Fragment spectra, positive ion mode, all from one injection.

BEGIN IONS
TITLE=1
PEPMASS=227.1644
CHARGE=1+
71.0495 18 C4H7O+ loss of C9H16O2
85.0650 6 C5H9O+ loss of C8H14O2
93.0700 9 C7H9+ loss of C6H14O3
95.0856 8 C7H11+ loss of C6H12O3
99.0442 15 C5H7O2+ loss of C8H16O
99.0806 21
107.0857 11 C8H11+ loss of C5H12O3
109.1014 100 C8H13+ loss of C5H10O3
110.1047 9
121.1014 11 C9H13+ loss of C4H10O3
123.0807 30 C8H11O+ loss of C5H12O2
125.0964 7
127.0757 10 C7H11O2+ loss of C6H12O
127.1120 31 C8H15O+ loss of C5H8O2
133.1015 13 C10H13+ loss of C3H10O3
149.1328 12 C11H17+ loss of C2H6O3
151.1120 51 C10H15O+ loss of C3H8O2
167.1433 7 C11H19O+ loss of C2H4O2
169.1225 11 C10H17O2+ loss of C3H6O
173.1328 11 C13H17+ loss of 3 H2O
191.1435 15 C13H19O+ loss of 2 H2O
209.1540 27 C13H21O2+ loss of H2O
END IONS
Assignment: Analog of 7-methylidene-10-oxo-4-propan-2-ylundec-5-enoic acid (C=C(C=CC(CCC(=O)O)C(C)C)CCC(C)=O); mass difference -26.0157, -C2H2. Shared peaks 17, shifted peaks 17. Formula C13H22O3, [M+H]+. The link is tentative. Retention time: 170 s.

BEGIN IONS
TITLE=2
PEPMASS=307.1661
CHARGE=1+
81.0338 3
101.0599 3
123.0806 3
124.0760 4 C7H10NO+ loss of C9H13NO3
126.0917 7 C7H12NO+ loss of C9H11NO3
136.0761 10 C8H10NO+ loss of C8H13NO3
138.0553 4
138.0917 30 C8H12NO+ loss of C8H11NO3
139.0948 3
152.0709 20 C8H10NO2+ loss of C8H13NO2
164.0707 100 C9H10NO2+ loss of C7H13NO2
165.0743 9
170.0813 6 C8H12NO3+ loss of C8H11NO
172.1336 5 C9H18NO2+ loss of C7H5NO2
182.0816 26 C9H12NO3+ loss of C7H11NO
191.0710 3
208.1337 4
289.1064 3
289.1409 4
289.1545 3
290.1378 4
307.1662 12 precursor
END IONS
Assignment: Composition C16H23N2O4+; not identified further. Retention time: 171 s.

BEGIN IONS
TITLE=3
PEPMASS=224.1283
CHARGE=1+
58.0656 9 C3H8N+ loss of C9H10O3
79.0545 9 C6H7+ loss of C6H11NO3
93.0700 24 C7H9+ loss of C5H9NO3
97.0649 10 C6H9O+ loss of C6H9NO2
99.0442 28 C5H7O2+ loss of C7H11NO
107.0857 14 C8H11+ loss of C4H7NO3
119.0858 19 C9H11+ loss of C3H7NO3
121.0650 18 C8H9O+ loss of C4H9NO2
121.1014 18 C9H13+ loss of C3H5NO3
123.0807 30 C8H11O+ loss of C4H7NO2
125.0963 9 C8H13O+ loss of C4H5NO2
143.1069 11 C8H15O2+ loss of C4H3NO
149.0964 19 C10H13O+ loss of C2H5NO2
161.1327 13
165.0549 30 C9H9O3+ loss of C3H9N
165.0911 11 C10H13O2+ loss of C2H5NO
165.1275 11 C11H17O+ loss of CHNO2
167.1069 11 C10H15O2+ loss of C2H3NO
181.1338 22
196.1338 26 C11H18NO2+ loss of CO
207.1383 28
224.1283 100 precursor
END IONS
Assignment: Composition C12H18NO3+; not identified further. Retention time: 174 s.

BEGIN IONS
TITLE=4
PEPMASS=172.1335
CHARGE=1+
55.0184 4 C3H3O+ loss of C6H15NO
95.0856 8 C7H11+ loss of C2H7NO2
100.1122 8
109.1014 6 C8H13+ loss of CH5NO2
119.0857 8 C9H11+ loss of 2 H2O + NH3
137.0965 36 C9H13O+ loss of H2O + NH3
138.0998 4
154.1228 100 C9H16NO+ loss of H2O
155.1068 7 C9H15O2+ loss of NH3
155.1261 11
172.1334 59 precursor
END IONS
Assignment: [M+H]+, C9H17NO2, NCC1(CC(=O)O)CCCCC1, gabapentin [level 2]. Retention time: 174 s.

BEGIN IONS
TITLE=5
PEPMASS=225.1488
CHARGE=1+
71.0494 28 C4H7O+ loss of C9H14O2
93.0700 43 C7H9+ loss of C6H12O3
99.0442 62 C5H7O2+ loss of C8H14O
107.0857 25 C8H11+ loss of C5H10O3
109.0650 23 C7H9O+ loss of C6H12O2
109.1014 46 C8H13+ loss of C5H8O3
111.0555 34
121.0650 23 C8H9O+ loss of C5H12O2
121.1016 23 C9H13+ loss of C4H8O3
123.0807 38 C8H11O+ loss of C5H10O2
125.0712 32
125.0964 34 C8H13O+ loss of C5H8O2
137.0965 26 C9H13O+ loss of C4H8O2
149.0963 53 C10H13O+ loss of C3H8O2
165.0549 31
165.1275 22 C11H17O+ loss of C2H4O2
167.1069 29 C10H15O2+ loss of C3H6O
179.1181 26
181.1339 29
207.1384 100 C13H19O2+ loss of H2O
208.1335 35
225.1487 23 precursor
END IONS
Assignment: Composition C13H21O3+; not identified further. Retention time: 178 s.

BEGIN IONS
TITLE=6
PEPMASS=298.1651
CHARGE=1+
95.0494 6 C6H7O+
95.0857 7 C7H11+
97.0285 10 C5H5O2+
97.0651 5 C6H9O+
99.0442 15 C5H7O2+ loss of C10H17NO3
105.0338 14 C7H5O+ loss of C8H19NO4
109.0652 6 C7H9O+ loss of C8H15NO4
119.0860 6 C9H11+ loss of C6H13NO5
137.0967 5 C9H13O+ loss of C6H11NO4
149.0599 12 C9H9O2+ loss of C6H15NO3
154.1228 32 C9H16NO+ loss of C6H8O4
166.1228 95 C10H16NO+ loss of C5H8O4
167.1073 6 C10H15O2+ loss of C5H9NO3
167.1263 8
250.1440 32 C14H20NO3+ loss of CH4O2
262.1440 100 C15H20NO3+ loss of 2 H2O
263.1286 5 C15H19O4+ loss of H2O + NH3
263.1478 16
265.1444 5
280.1544 46 C15H22NO4+ loss of H2O
281.1583 6
298.1649 34 precursor
END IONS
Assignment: Composition C15H24NO5+; not identified further. Retention time: 179 s.

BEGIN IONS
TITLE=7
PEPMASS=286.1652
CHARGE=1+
86.0966 5 C5H12N+
97.0285 12 C5H5O2+ loss of C9H19NO3
125.0600 5 C7H9O2+ loss of C7H15NO3
154.1229 38 C9H16NO+ loss of C5H8O4
155.1261 5
166.1229 80 C10H16NO+ loss of C4H8O4
167.1262 8
209.1176 3
232.1334 5 C14H18NO2+ loss of 3 H2O
250.1440 100 C14H20NO3+ loss of 2 H2O
251.1283 4
251.1474 16
268.1546 70 C14H22NO4+ loss of H2O
269.1387 4 C14H21O5+ loss of NH3
269.1580 11
END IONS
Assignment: Likely formula C14H23NO5 ([M+H]+, ion C14H24NO5+). Retention time: 183 s.

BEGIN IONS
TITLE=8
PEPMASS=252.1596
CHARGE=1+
69.0339 16 C4H5O+ loss of C10H17NO2
69.0702 10 C5H9+ loss of C9H13NO3
81.0701 6 C6H9+ loss of C8H13NO3
93.0701 7 C7H9+ loss of C7H13NO3
99.0443 14 C5H7O2+ loss of C9H15NO
109.0524 7
135.0807 6 C9H11O+ loss of C5H11NO2
137.0602 6 C8H9O2+ loss of C6H13NO
154.1229 100 C9H16NO+ loss of C5H6O2
155.1263 9
166.1229 37 C10H16NO+ loss of C4H6O2
175.1120 12 C12H15O+ loss of C2H7NO2
178.1230 12 C11H16NO+ loss of C3H6O2
207.1381 8 C13H19O2+ loss of CH3NO
208.1335 10 C12H18NO2+ loss of C2H4O
217.1226 9 C14H17O2+ loss of H2O + NH3
229.0924 20
234.1490 10 C14H20NO2+ loss of H2O
235.1334 18 C14H19O3+ loss of NH3
236.0919 8
247.1030 7
252.1597 65 precursor
END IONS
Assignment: Composition C14H22NO3+; not identified further. Retention time: 185 s.

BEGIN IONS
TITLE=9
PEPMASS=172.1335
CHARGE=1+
55.0183 4 C3H3O+ loss of C6H15NO
55.0547 3
67.0546 5 C5H7+ loss of C4H11NO2
72.0447 4
83.0858 4
89.0711 5
93.0700 4 C7H9+ loss of C2H9NO2
95.0856 6 C7H11+ loss of C2H7NO2
100.1122 9
109.1014 13 C8H13+ loss of CH5NO2
119.0857 7 C9H11+ loss of 2 H2O + NH3
137.0965 35 C9H13O+ loss of H2O + NH3
138.0998 4
154.1229 100 C9H16NO+ loss of H2O
155.1069 6 C9H15O2+ loss of NH3
155.1261 10
172.1334 54 precursor
END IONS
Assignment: C9H17NO2, seen as [M+H]+. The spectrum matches gabapentin, NCC1(CC(=O)O)CCCCC1 (MSI level 2). Belongs to Organic acids and derivatives > Carboxylic acids and derivatives. Retention time: 186 s.

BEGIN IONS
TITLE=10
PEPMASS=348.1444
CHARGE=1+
221.0964 4 C16H13O+ loss of C2H9NO5
249.0911 10 C17H13O2+ loss of CH9NO4
267.1017 28 C17H15O3+ loss of CH7NO3
268.1051 5
277.0860 3
295.0967 100 C18H15O4+ loss of 2 H2O + NH3
296.1000 20
313.1072 10 C18H17O5+ loss of H2O + NH3
END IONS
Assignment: Composition C18H22NO6+; not identified further. Retention time: 192 s.

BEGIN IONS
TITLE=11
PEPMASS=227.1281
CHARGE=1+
105.0337 24 C7H5O+ loss of C5H14O3
111.0443 8 C6H7O2+ loss of C6H12O2
135.1172 3
149.0600 100 C9H9O2+ loss of C3H10O2
150.0633 3
153.1277 3
154.1229 72
163.1119 7 C11H15O+ loss of CH2O2 + H2O
166.1229 10
181.1226 6 C11H17O2+ loss of CH2O2
184.1000 5
191.1071 5 C12H15O2+ loss of 2 H2O
196.1338 5
208.1336 6
210.1493 39
END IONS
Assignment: Composition C12H19O4+; not identified further. May be an in-source fragment. Retention time: 196 s.

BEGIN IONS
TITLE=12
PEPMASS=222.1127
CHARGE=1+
58.0656 54 C3H8N+ loss of C9H8O3
59.0735 6
70.0655 9 C4H8N+ loss of C8H8O3
91.0544 17 C7H7+ loss of C5H9NO3
93.0701 8 C7H9+ loss of C5H7NO3
99.0442 5 C5H7O2+ loss of C7H9NO
113.9638 12
119.0494 51 C8H7O+ loss of C4H9NO2
121.0651 8 C8H9O+ loss of C4H7NO2
123.0807 8 C8H11O+ loss of C4H5NO2
135.0444 12 C8H7O2+ loss of C4H9NO
141.9590 12
155.9750 5
159.9692 7
162.0914 26 C10H12NO+ loss of C2H4O2
163.0390 10 C9H7O3+ loss of C3H9N
163.0755 7 C10H11O2+ loss of C2H5NO
165.0550 12 C9H9O3+ loss of C3H7N
178.1229 45 C11H16NO+ loss of CO2
179.1264 6
205.1340 6
222.1127 100 precursor
END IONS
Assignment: Composition C12H16NO3+; not identified further. Retention time: 197 s.

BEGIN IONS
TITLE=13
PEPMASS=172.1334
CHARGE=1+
55.0184 5 C3H3O+ loss of C6H15NO
67.0546 3 C5H7+ loss of C4H11NO2
95.0856 9 C7H11+ loss of C2H7NO2
100.1122 9
109.1014 7 C8H13+ loss of CH5NO2
119.0859 8 C9H11+ loss of 2 H2O + NH3
137.0965 36 C9H13O+ loss of H2O + NH3
138.0997 3
154.1229 100 C9H16NO+ loss of H2O
155.1069 6 C9H15O2+ loss of NH3
155.1261 11
172.1335 59 precursor
END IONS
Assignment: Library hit: gabapentin; C9H17NO2; [M+H]+; C1(CN)(CC(=O)O)CCCCC1. Compound class: Organic acids and derivatives > Carboxylic acids and derivatives. Retention time: 198 s.

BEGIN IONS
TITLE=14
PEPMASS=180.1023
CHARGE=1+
55.0547 4 C4H7+ loss of C6H7NO2
73.0287 4 C3H5O2+ loss of C7H9N
83.0492 4 C5H7O+ loss of C5H7NO
85.0286 4 C4H5O2+ loss of C6H9N
93.0699 5 C7H9+ loss of C3H5NO2
99.0442 10 C5H7O2+ loss of C5H7N
111.9685 20
112.9669 8
119.0857 7 C9H11+ loss of CH3NO2
120.0810 8 C8H10N+ loss of C2H4O2
121.0650 9 C8H9O+ loss of C2H5NO
121.1014 11 C9H13+ loss of CHNO2
123.0806 19 C8H11O+ loss of C2H3NO
129.9792 6
134.0968 29 C9H12N+ loss of CH2O2
135.1170 5
138.0917 13 C8H12NO+ loss of C2H2O
139.9635 6
162.0763 4
162.0915 24 C10H12NO+ loss of H2O
163.0949 4
180.1022 100 precursor
END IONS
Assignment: Likely formula C10H13NO2 ([M+H]+, ion C10H14NO2+). Retention time: 200 s.

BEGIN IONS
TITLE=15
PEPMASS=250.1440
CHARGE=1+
55.0184 7 C3H3O+ loss of C11H17NO2
81.0701 2
93.0700 2
95.0856 3 C7H11+ loss of C7H9NO3
105.0702 2
109.0651 2
119.0860 2 C9H11+ loss of C5H9NO3
123.0807 2 C8H11O+ loss of C6H9NO2
138.1284 3 C9H16N+ loss of C5H4O3
145.1016 2
154.1228 3 C9H16NO+ loss of C5H4O2
166.1229 55 C10H16NO+ loss of C4H4O2
167.1070 2
167.1262 2
173.1330 2
180.1387 2
191.1436 2 C13H19O+ loss of CHNO2
196.1338 23 C11H18NO2+ loss of C3H2O
197.1370 3
222.1489 14 C13H20NO2+ loss of CO
234.1493 8
250.1439 100 precursor
END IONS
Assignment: Best ion formula, uncertain: C14H20NO3+. Retention time: 202 s.

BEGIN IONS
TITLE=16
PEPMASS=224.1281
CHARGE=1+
58.0656 12 C3H8N+ loss of C9H10O3
60.0813 6 C3H10N+ loss of C9H8O3
71.0495 5 C4H7O+ loss of C8H11NO2
79.0545 11 C6H7+ loss of C6H11NO3
91.0543 4 C7H7+ loss of C5H11NO3
93.0700 33 C7H9+ loss of C5H9NO3
95.0857 6 C7H11+ loss of C5H7NO3
113.9639 15
119.0495 5 C8H7O+ loss of C4H11NO2
121.0651 16 C8H9O+ loss of C4H9NO2
123.0807 7 C8H11O+ loss of C4H7NO2
137.0965 5 C9H13O+ loss of C3H5NO2
141.9589 16
154.1228 7 C9H16NO+ loss of C3H2O2
159.9694 9
165.0549 34 C9H9O3+ loss of C3H9N
166.1228 8 C10H16NO+ loss of C2H2O2
180.1386 14 C11H18NO+ loss of CO2
196.1337 13 C11H18NO2+ loss of CO
207.1384 6
208.1700 5
224.1284 100 precursor
END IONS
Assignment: Composition C12H18NO3+; not identified further. Retention time: 208 s.

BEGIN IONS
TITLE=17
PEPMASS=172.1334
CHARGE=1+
55.0183 4 C3H3O+ loss of C6H15NO
95.0856 8 C7H11+ loss of C2H7NO2
100.1122 12
109.1015 5 C8H13+ loss of CH5NO2
119.0858 7 C9H11+ loss of 2 H2O + NH3
137.0965 38 C9H13O+ loss of H2O + NH3
154.1229 100 C9H16NO+ loss of H2O
155.1068 6 C9H15O2+ loss of NH3
155.1262 12
172.1334 58 precursor
END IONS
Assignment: Putatively gabapentin (C9H17NO2, [M+H]+): C1CCCCC1(CN)CC(=O)O. Compound class: Organic acids and derivatives / Carboxylic acids and derivatives. Retention time: 209 s.

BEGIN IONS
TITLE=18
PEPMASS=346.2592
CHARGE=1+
71.0495 17 C4H7O+
81.0701 18 C6H9+
93.0700 18 C7H9+
95.0856 20 C7H11+
97.0649 32 C6H9O+
99.0442 24 C5H7O2+
107.0856 28 C8H11+
109.1013 19 C8H13+
123.0806 32 C8H11O+
125.0964 99 C8H13O+
127.1120 47 C8H15O+
141.0914 48 C8H13O2+
143.0703 22 C7H11O3+
155.1069 40 C9H15O2+ loss of C9H21NO3
189.1275 20 C13H17O+ loss of C5H19NO4
193.1590 29
211.1697 45 C13H23O2+ loss of C5H13NO3
275.2006 56 C18H27O2+ loss of H9NO3
286.2376 21 C16H32NO3+ loss of C2H4O2
293.2113 67 C18H29O3+ loss of 2 H2O + NH3
311.2219 100 C18H31O4+ loss of H2O + NH3
312.2252 34
END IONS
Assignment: Composition C18H36NO5+; not identified further. Retention time: 215 s.

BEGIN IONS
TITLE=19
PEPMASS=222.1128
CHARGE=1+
58.0657 70 C3H8N+ loss of C9H8O3
60.0812 7 C3H10N+ loss of C9H6O3
73.0286 6 C3H5O2+ loss of C9H11NO
91.0543 23 C7H7+ loss of C5H9NO3
93.0699 13 C7H9+ loss of C5H7NO3
113.9640 12
119.0494 63 C8H7O+ loss of C4H9NO2
121.0650 9 C8H9O+ loss of C4H7NO2
123.0807 24 C8H11O+ loss of C4H5NO2
135.0443 15 C8H7O2+ loss of C4H9NO
141.9589 17
149.0600 22 C9H9O2+ loss of C3H7NO
159.9695 6
163.0390 15 C9H7O3+ loss of C3H9N
163.1120 7 C11H15O+ loss of CHNO2
165.0548 11 C9H9O3+ loss of C3H7N
165.0913 11 C10H13O2+ loss of C2H3NO
166.1228 9 C10H16NO+ loss of C2O2
178.1230 52 C11H16NO+ loss of CO2
179.1265 7
205.1226 17
222.1127 100 precursor
END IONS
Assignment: Composition C12H16NO3+; not identified further. Retention time: 215 s.

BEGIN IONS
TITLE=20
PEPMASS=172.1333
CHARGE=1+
55.0184 4 C3H3O+ loss of C6H15NO
67.0547 4 C5H7+ loss of C4H11NO2
93.0699 3 C7H9+ loss of C2H9NO2
95.0856 6 C7H11+ loss of C2H7NO2
100.1121 12
109.1013 6 C8H13+ loss of CH5NO2
119.0858 8 C9H11+ loss of 2 H2O + NH3
137.0965 36 C9H13O+ loss of H2O + NH3
138.0998 4
154.1228 100 C9H16NO+ loss of H2O
155.1068 6 C9H15O2+ loss of NH3
155.1261 10
172.1333 62 precursor
END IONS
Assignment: C9H17NO2, seen as [M+H]+. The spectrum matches gabapentin, NCC1(CC(=O)O)CCCCC1 (MSI level 2). Retention time: 221 s.

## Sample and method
Sample origin: Homo sapiens
Instrument: Q Exactive
Study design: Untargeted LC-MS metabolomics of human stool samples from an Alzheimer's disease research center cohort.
Material: stool
Project: U19 Stanford ADRC Samples
